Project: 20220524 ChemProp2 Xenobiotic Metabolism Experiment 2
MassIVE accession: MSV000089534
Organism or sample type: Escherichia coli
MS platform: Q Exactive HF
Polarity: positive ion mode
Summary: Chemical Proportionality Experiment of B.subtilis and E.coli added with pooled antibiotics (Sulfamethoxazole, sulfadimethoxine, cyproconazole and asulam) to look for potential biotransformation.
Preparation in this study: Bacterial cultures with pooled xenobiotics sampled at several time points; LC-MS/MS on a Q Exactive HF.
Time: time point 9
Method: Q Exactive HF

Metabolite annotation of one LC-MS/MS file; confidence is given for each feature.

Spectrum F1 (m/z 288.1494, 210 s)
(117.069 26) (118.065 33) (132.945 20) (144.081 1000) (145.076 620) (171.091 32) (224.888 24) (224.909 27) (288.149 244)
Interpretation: Ion C19H18N3+, likely [M+H]+ of C19H17N3; structure open. Likely class: Indoles and derivatives.
Peak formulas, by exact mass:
- m/z 144.081 C10H10N+ loss of C9H8N2
- m/z 145.076 C9H9N2+ loss of C10H9N
- m/z 288.149 C19H18N3+ precursor

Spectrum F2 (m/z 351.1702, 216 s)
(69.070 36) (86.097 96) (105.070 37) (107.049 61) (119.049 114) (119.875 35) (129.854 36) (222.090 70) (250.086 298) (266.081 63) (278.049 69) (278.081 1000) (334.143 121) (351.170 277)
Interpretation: Ion C21H23N2O3+, likely [M+H]+ of C21H22N2O3; structure open.
Peak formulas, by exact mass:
- m/z 86.097 C5H12N+
- m/z 107.049 C7H7O+
- m/z 119.049 C8H7O+
- m/z 250.086 C16H12NO2+ loss of C5H11NO
- m/z 266.081 C16H12NO3+ loss of C5H11N
- m/z 278.081 C17H12NO3+ loss of C4H11N
- m/z 351.170 C21H23N2O3+ precursor

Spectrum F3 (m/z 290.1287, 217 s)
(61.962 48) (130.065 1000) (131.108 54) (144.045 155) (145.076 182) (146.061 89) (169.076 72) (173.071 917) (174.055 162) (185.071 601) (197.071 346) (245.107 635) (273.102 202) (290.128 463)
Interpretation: Composition C18H16N3O+; not identified further.
Peak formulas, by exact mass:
- m/z 130.065 C9H8N+ loss of C9H8N2O
- m/z 144.045 C9H6NO+ loss of C9H10N2
- m/z 145.076 C9H9N2+ loss of C9H7NO
- m/z 146.061 C9H8NO+ loss of C9H8N2
- m/z 169.076 C11H9N2+ loss of C7H7NO
- m/z 173.071 C10H9N2O+ loss of C8H7N
- m/z 185.071 C11H9N2O+ loss of C7H7N
- m/z 197.071 C12H9N2O+ loss of C6H7N
- m/z 245.107 C17H13N2+ loss of CH3NO
- m/z 273.102 C18H13N2O+ loss of NH3
- m/z 290.128 C18H16N3O+ precursor
Candidates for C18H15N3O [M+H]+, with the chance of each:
- 2,2-bis(1H-indol-3-yl)acetamide, NC(=O)C(c1c[nH]c2ccccc12)c1c[nH]c2ccccc12 (13%)
- O=C1CC2c3ccccc3NC2c2[nH]c3ccccc3c2N1 (7%)
- O=C(NCc1c[nH]c2ccccc12)c1cc2ccccc2[nH]1 (in silico) (5%)
- 3-(1H-indol-3-ylmethyl)-1,3-dihydro-1,4-benzodiazepin-2-one, O=C1Nc2ccccc2C=NC1Cc1c[nH]c2ccccc12 (4%)
- something else (71%)

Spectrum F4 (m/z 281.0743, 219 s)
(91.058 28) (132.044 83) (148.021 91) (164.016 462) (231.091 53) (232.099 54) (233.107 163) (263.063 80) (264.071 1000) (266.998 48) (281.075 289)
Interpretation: Ion C16H13N2OS+, likely [M+H]+ of C16H12N2OS; structure open.
Peak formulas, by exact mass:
- m/z 132.044 C8H6NO+ loss of C8H7NS
- m/z 148.021 C8H6NS+ loss of C8H7NO
- m/z 164.016 C8H6NOS+ loss of C8H7N
- m/z 231.091 C16H11N2+ loss of H2OS
- m/z 233.107 C16H13N2+ loss of OS
- m/z 263.063 C16H11N2S+ loss of H2O
- m/z 264.071 C16H12N2S+•
- m/z 281.075 C16H13N2OS+ precursor
Candidates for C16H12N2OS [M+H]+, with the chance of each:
- 3-(1H-indol-3-ylsulfinyl)-1H-indole, O=S(c1c[nH]c2ccccc12)c1c[nH]c2ccccc12 (34%)
- 2-(1H-indol-2-ylsulfinyl)-1H-indole, O=S(c1cc2ccccc2[nH]1)c1cc2ccccc2[nH]1 (10%)
- something else (56%)

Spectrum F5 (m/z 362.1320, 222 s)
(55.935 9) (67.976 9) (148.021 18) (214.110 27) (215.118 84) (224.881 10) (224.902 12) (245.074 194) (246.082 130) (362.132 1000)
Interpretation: Formula only (level 4): C21H19N3OS, [M+H]+.
Peak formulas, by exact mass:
- m/z 148.021 C8H6NS+
- m/z 214.110 C13H14N2O+•
- m/z 215.118 C13H15N2O+ loss of C8H5NS
- m/z 245.074 C13H13N2OS+ loss of C8H7N
- m/z 246.082 C13H14N2OS+•
- m/z 362.132 C21H20N3OS+ precursor

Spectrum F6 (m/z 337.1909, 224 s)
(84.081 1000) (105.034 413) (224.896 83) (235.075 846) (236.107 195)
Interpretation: Composition C21H25N2O2+; not identified further.
Peak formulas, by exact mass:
- m/z 84.081 C5H10N+
- m/z 105.034 C7H5O+
- m/z 235.075 C16H11O2+ loss of C5H14N2
- m/z 236.107 C16H14NO+ loss of C5H11NO

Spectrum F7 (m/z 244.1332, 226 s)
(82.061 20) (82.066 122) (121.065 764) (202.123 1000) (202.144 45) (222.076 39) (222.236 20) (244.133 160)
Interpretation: Composition C15H18NO2+; not identified further.
Peak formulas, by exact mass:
- m/z 82.066 C5H8N+ loss of C10H10O2
- m/z 121.065 C8H9O+ loss of C7H9NO
- m/z 202.123 C13H16NO+ loss of C2H2O
- m/z 244.133 C15H18NO2+ precursor

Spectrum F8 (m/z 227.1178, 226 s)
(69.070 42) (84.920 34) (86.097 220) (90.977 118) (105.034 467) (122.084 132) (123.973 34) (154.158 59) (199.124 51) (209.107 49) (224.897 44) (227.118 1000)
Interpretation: Composition C14H15N2O+; not identified further.
Peak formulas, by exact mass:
- m/z 69.070 C5H9+ loss of C9H6N2O
- m/z 105.034 C7H5O+ loss of C7H10N2
- m/z 122.084 C7H10N2+•
- m/z 199.124 C13H15N2+ loss of CO
- m/z 209.107 C14H13N2+ loss of H2O
- m/z 227.118 C14H15N2O+ precursor

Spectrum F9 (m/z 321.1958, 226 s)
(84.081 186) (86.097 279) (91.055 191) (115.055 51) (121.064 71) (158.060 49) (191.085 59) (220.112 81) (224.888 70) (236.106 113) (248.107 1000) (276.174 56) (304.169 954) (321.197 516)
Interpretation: Best ion formula, uncertain: C21H25N2O+.
Peak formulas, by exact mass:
- m/z 84.081 C5H10N+
- m/z 86.097 C5H12N+
- m/z 91.055 C7H7+
- m/z 115.055 C9H7+
- m/z 121.064 C8H9O+
- m/z 158.060 C10H8NO+ loss of C11H17N
- m/z 220.112 C16H14N+ loss of C5H11NO
- m/z 236.106 C16H14NO+ loss of C5H11N
- m/z 248.107 C17H14NO+ loss of C4H11N
- m/z 276.174 C20H22N+ loss of CH3NO
- m/z 304.169 C21H22NO+ loss of NH3
- m/z 321.197 C21H25N2O+ precursor

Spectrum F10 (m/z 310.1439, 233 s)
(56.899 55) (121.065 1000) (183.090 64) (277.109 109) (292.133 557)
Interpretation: Ion C19H20NO3+, likely [M+H]+ of C19H19NO3; structure open.
Peak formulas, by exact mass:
- m/z 121.065 C8H9O+ loss of C11H11NO2
- m/z 292.133 C19H18NO2+ loss of H2O

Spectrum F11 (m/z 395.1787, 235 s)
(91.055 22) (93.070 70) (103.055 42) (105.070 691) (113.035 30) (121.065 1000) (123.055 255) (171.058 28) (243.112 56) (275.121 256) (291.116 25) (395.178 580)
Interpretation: Composition C23H27N2O2S+; not identified further.
Peak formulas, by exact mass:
- m/z 93.070 C7H9+
- m/z 103.055 C8H7+
- m/z 105.070 C8H9+
- m/z 121.065 C8H9O+
- m/z 123.055 C6H7N2O+
- m/z 243.112 C14H15N2O2+ loss of C9H12S
- m/z 275.121 C15H19N2OS+ loss of C8H8O
- m/z 395.178 C23H27N2O2S+ precursor

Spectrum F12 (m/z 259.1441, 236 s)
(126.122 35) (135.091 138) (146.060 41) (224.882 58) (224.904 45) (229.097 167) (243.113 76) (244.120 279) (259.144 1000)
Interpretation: Ion C15H19N2O2+, likely [M+H]+ of C15H18N2O2; structure open.
Peak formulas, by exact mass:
- m/z 135.091 C8H11N2+ loss of C7H8O2
- m/z 146.060 C9H8NO+ loss of C6H11NO
- m/z 229.097 C13H13N2O2+ loss of C2H6
- m/z 243.113 C14H15N2O2+ loss of CH4
- m/z 244.120 C14H16N2O2+•
- m/z 259.144 C15H19N2O2+ precursor

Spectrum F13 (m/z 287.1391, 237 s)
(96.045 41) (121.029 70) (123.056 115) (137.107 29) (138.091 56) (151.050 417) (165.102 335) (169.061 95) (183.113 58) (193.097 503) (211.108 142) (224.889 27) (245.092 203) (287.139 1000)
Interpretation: Ion C16H19N2O3+, likely [M+H]+ of C16H18N2O3; structure open.
Peak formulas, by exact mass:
- m/z 96.045 C5H6NO+ loss of C11H13NO2
- m/z 121.029 C7H5O2+ loss of C9H14N2O
- m/z 123.056 C6H7N2O+ loss of C10H12O2
- m/z 137.107 C8H13N2+ loss of C8H6O3
- m/z 138.091 C8H12NO+ loss of C8H7NO2
- m/z 151.050 C7H7N2O2+ loss of C9H12O
- m/z 165.102 C9H13N2O+ loss of C7H6O2
- m/z 169.061 C7H9N2O3+ loss of C9H10
- m/z 183.113 C9H15N2O2+ loss of C7H4O
- m/z 193.097 C10H13N2O2+ loss of C6H6O
- m/z 211.108 C10H15N2O3+ loss of C6H4
- m/z 245.092 C13H13N2O3+ loss of C3H6
- m/z 287.139 C16H19N2O3+ precursor

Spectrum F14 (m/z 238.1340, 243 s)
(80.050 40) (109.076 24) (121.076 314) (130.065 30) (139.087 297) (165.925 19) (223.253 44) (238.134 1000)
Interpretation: Ion C15H16N3+, likely [M+H]+ of C15H15N3; structure open. Likely class: Indoles and derivatives.
Peak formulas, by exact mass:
- m/z 80.050 C5H6N+ loss of C10H10N2
- m/z 109.076 C6H9N2+ loss of C9H7N
- m/z 121.076 C7H9N2+ loss of C8H7N
- m/z 130.065 C9H8N+ loss of C6H8N2
- m/z 238.134 C15H16N3+ precursor
Candidates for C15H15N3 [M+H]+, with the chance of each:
- Cc1cnc(Cc2c[nH]c3ccccc23)c(C)n1 (in silico) (8%)
- Cc1cnc(C)c(Cc2c[nH]c3ccccc23)n1 (in silico) (7%)
- something else (85%)

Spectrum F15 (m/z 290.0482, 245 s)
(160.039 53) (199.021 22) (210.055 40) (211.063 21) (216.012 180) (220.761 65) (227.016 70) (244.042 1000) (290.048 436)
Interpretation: Ion C14H12NO4S+, likely [M+H]+ of C14H11NO4S; structure open.
Peak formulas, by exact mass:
- m/z 160.039 C9H6NO2+ loss of C5H6O2S
- m/z 216.012 C11H6NO2S+ loss of C3H6O2
- m/z 227.016 C13H7O2S+ loss of CH5NO2
- m/z 244.042 C13H10NO2S+ loss of CH2O2
- m/z 290.048 C14H12NO4S+ precursor

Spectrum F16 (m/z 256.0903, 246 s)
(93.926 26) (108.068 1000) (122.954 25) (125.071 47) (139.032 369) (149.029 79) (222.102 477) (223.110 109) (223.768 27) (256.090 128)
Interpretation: Ion C14H14N3S+, likely [M+H]+ of C14H13N3S; structure open. Likely class: Indoles and derivatives.
Peak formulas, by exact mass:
- m/z 108.068 C6H8N2+•
- m/z 139.032 C6H7N2S+ loss of C8H7N
- m/z 222.102 C14H12N3+ loss of H2S
- m/z 223.110 C14H13N3+•
- m/z 256.090 C14H14N3S+ precursor

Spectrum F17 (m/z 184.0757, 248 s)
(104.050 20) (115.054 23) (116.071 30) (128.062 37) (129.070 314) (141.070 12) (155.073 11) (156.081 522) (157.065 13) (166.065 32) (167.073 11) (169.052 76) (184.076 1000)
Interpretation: Composition C12H10NO+; not identified further.
Peak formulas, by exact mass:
- m/z 115.054 C9H7+ loss of C3H3NO
- m/z 129.070 C10H9+ loss of C2HNO
- m/z 156.081 C11H10N+ loss of CO
- m/z 166.065 C12H8N+ loss of H2O
- m/z 169.052 C11H7NO+•
- m/z 184.076 C12H10NO+ precursor

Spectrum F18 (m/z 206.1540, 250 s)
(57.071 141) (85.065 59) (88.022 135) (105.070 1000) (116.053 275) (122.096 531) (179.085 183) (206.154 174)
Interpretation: Ion C13H20NO+, likely [M+H]+ of C13H19NO; structure open. Likely class: Fatty Acyls.
Peak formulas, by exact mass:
- m/z 57.071 C4H9+ loss of C9H11NO
- m/z 85.065 C5H9O+ loss of C8H11N
- m/z 105.070 C8H9+ loss of C5H11NO
- m/z 122.096 C8H12N+ loss of C5H8O
- m/z 206.154 C13H20NO+ precursor
Candidates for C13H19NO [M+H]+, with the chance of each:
- N-(2-phenylethyl)pentanamide, CCCCC(=O)NCCc1ccccc1 (19%)
- 3-methyl-n-(2-phenylethyl)butanamide, CC(C)CC(=O)NCCc1ccccc1 (19%)
- 2-Methylbutyric acid 2-phenylethylamide, CCC(C)C(=O)NCCc1ccccc1 (3%)
- something else (59%)

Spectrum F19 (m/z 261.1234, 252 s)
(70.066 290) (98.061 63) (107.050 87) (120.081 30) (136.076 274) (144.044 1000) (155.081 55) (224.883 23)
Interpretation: Composition C14H17N2O3+; not identified further. Likely class: Carboxylic acids and derivatives.
Peak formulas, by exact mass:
- m/z 70.066 C4H8N+ loss of C10H9NO3
- m/z 98.061 C5H8NO+ loss of C9H9NO2
- m/z 107.050 C7H7O+ loss of C7H10N2O2
- m/z 136.076 C8H10NO+ loss of C6H7NO2
- m/z 144.044 C9H6NO+ loss of C5H11NO2
- m/z 155.081 C7H11N2O2+ loss of C7H6O

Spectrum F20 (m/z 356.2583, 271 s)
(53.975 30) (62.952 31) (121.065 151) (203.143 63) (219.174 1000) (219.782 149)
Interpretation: Composition C23H34NO2+; not identified further.
Peak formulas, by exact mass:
- m/z 121.065 C8H9O+
- m/z 203.143 C14H19O+ loss of C9H15NO
- m/z 219.174 C15H23O+ loss of C8H11NO

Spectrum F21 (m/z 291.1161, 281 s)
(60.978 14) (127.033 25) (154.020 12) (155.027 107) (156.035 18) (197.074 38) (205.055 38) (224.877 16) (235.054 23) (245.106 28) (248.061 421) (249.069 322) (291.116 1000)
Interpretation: Composition C15H19N2O2S+; not identified further.
Peak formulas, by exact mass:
- m/z 127.033 C5H7N2S+ loss of C10H12O2
- m/z 155.027 C6H7N2OS+ loss of C9H12O
- m/z 197.074 C9H13N2OS+ loss of C6H6O
- m/z 235.054 C11H11N2O2S+ loss of C4H8
- m/z 248.061 C12H12N2O2S+•
- m/z 249.069 C12H13N2O2S+ loss of C3H6
- m/z 291.116 C15H19N2O2S+ precursor

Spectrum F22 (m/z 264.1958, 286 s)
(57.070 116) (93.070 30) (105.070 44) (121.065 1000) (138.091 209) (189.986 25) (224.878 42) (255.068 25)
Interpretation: Composition C16H26NO2+; not identified further. Likely class: Phenols.
Peak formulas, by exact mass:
- m/z 57.070 C4H9+
- m/z 105.070 C8H9+ loss of C8H17NO2
- m/z 121.065 C8H9O+ loss of C8H17NO
- m/z 138.091 C8H12NO+ loss of C8H14O

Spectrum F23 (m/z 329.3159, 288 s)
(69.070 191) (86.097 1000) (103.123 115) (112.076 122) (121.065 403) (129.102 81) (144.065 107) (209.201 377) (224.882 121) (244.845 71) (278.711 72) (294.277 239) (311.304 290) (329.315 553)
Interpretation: Ion C19H41N2O2+, likely [M+H]+ of C19H40N2O2; structure open.
Peak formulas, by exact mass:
- m/z 69.070 C5H9+
- m/z 86.097 C5H12N+
- m/z 103.123 C5H15N2+
- m/z 112.076 C6H10NO+
- m/z 121.065 C8H9O+
- m/z 129.102 C6H13N2O+
- m/z 329.315 C19H41N2O2+ precursor

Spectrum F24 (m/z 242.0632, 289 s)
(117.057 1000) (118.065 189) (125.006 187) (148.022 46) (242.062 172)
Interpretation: Ion C14H12NOS+, likely [M+H]+ of C14H11NOS; structure open.
Peak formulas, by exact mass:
- m/z 117.057 C8H7N+•
- m/z 118.065 C8H8N+ loss of C6H4OS
- m/z 125.006 C6H5OS+ loss of C8H7N
- m/z 148.022 C8H6NS+ loss of C6H6O
- m/z 242.062 C14H12NOS+ precursor
Candidates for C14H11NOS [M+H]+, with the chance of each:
- 4-(1H-indol-3-yl-sulfanyl)phenol, Oc1ccc(Sc2c[nH]c3ccccc23)cc1 (21%)
- Oc1ccccc1Sc1c[nH]c2ccccc12 (in silico) (15%)
- something else (64%)

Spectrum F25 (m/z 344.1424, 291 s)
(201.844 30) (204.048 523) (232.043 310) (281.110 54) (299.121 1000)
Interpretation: Best ion formula, uncertain: C18H22N3O2S+.
Peak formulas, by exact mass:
- m/z 204.048 C11H10NOS+ loss of C7H12N2O
- m/z 232.043 C12H10NO2S+ loss of C6H12N2
- m/z 281.110 C17H17N2S+ loss of CH5NO2
- m/z 299.121 C17H19N2OS+ loss of CH3NO

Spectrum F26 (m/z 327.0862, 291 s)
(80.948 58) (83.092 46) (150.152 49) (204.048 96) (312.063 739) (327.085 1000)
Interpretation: Ion C18H15O6+, likely [M+H]+ of C18H14O6; structure open.
Peak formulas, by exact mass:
- m/z 312.063 C17H12O6+•
- m/z 327.085 C18H15O6+ precursor
Candidates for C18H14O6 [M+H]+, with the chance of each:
- COc1ccc(-c2cc(=O)c3c(OC)c4c(cc3o2)OCO4)cc1 (in silico) (15%)
- something else (85%)

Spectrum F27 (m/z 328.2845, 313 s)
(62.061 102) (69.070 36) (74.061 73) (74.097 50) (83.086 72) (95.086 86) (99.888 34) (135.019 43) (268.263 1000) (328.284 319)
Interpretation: Composition C19H38NO3+; not identified further.
Peak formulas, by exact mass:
- m/z 62.061 C2H8NO+
- m/z 74.061 C3H8NO+
- m/z 74.097 C4H12N+
- m/z 83.086 C6H11+
- m/z 95.086 C7H11+
- m/z 268.263 C17H34NO+ loss of C2H4O2
- m/z 328.284 C19H38NO3+ precursor

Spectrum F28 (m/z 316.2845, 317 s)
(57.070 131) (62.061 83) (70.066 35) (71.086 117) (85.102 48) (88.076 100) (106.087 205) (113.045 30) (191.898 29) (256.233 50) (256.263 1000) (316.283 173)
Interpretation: Composition C18H38NO3+; not identified further.
Peak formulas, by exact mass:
- m/z 57.070 C4H9+
- m/z 62.061 C2H8NO+
- m/z 71.086 C5H11+
- m/z 85.102 C6H13+
- m/z 88.076 C4H10NO+
- m/z 106.087 C4H12NO2+
- m/z 256.263 C16H34NO+ loss of C2H4O2
- m/z 316.283 C18H38NO3+ precursor

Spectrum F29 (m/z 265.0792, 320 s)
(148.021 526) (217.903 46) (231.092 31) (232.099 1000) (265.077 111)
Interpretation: Ion C16H13N2S+, likely [M+H]+ of C16H12N2S; structure open.
Peak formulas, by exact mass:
- m/z 148.021 C8H6NS+ loss of C8H7N
- m/z 232.099 C16H12N2+•
- m/z 265.077 C16H13N2S+ precursor
Candidates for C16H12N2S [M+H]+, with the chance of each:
- 2-(1H-indol-2-ylsulfanyl)-1H-indole, c1ccc2[nH]c(Sc3cc4ccccc4[nH]3)cc2c1 (18%)
- 3-(1H-indol-3-ylsulfanyl)-1H-indole, c1ccc2c(Sc3c[nH]c4ccccc34)c[nH]c2c1 (7%)
- 5-(1H-indol-5-ylsulfanyl)-1H-indole, c1cc2cc(Sc3ccc4[nH]ccc4c3)ccc2[nH]1 (4%)
- c1ccc2c(c1)NC1c3[nH]c4ccccc4c3SC21 (4%)
- 4-(1H-indol-4-ylsulfanyl)-1H-indole, c1cc(Sc2cccc3[nH]ccc23)c2cc[nH]c2c1 (3%)
- something else (64%)

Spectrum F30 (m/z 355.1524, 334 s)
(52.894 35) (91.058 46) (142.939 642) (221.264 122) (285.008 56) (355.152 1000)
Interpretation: Unassigned.
